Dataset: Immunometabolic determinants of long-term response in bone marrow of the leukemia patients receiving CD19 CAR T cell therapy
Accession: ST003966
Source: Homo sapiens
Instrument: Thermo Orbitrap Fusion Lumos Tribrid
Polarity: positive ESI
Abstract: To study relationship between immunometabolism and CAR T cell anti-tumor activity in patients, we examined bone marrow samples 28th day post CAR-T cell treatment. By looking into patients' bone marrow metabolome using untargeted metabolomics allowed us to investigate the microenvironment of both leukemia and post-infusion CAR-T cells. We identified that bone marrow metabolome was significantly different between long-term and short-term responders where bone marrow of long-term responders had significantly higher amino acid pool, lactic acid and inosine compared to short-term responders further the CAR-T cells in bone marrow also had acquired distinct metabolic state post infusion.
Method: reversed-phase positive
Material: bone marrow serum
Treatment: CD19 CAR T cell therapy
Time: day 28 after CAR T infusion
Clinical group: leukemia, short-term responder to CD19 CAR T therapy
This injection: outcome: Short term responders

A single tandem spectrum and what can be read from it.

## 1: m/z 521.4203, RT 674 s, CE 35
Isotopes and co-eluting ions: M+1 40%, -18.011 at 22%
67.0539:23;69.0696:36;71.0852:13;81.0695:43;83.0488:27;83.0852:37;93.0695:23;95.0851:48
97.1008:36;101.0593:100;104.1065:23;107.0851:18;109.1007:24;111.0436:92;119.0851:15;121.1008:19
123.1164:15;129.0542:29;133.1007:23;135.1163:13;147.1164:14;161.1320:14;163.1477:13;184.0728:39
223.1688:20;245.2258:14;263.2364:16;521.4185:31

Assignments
1 (521.4203): Best formula C32H56O5 as [M+H]+; not identified further.
Assigned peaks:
  m/z 521.4185 C32H57O5+ precursor
  m/z 263.2364 C18H31O+
  m/z 245.2258 C18H29+
  m/z 223.1688 C14H23O2+
  m/z 184.0728 C9H12O4+•
  m/z 163.1477 C12H19+
  m/z 161.1320 C12H17+
  m/z 147.1164 C11H15+
  m/z 135.1163 C10H15+
  m/z 133.1007 C10H13+
  m/z 129.0542 C6H9O3+
  m/z 123.1164 C9H15+
  m/z 121.1008 C9H13+
  m/z 119.0851 C9H11+
  m/z 111.0436 C6H7O2+
  m/z 109.1007 C8H13+
  m/z 107.0851 C8H11+
  m/z 101.0593 C5H9O2+
  m/z 97.1008 C7H13+
  m/z 95.0851 C7H11+
  m/z 93.0695 C7H9+
  m/z 83.0852 C6H11+
  m/z 83.0488 C5H7O+
  m/z 81.0695 C6H9+
  m/z 71.0852 C5H11+
  m/z 69.0696 C5H9+
  m/z 67.0539 C5H7+
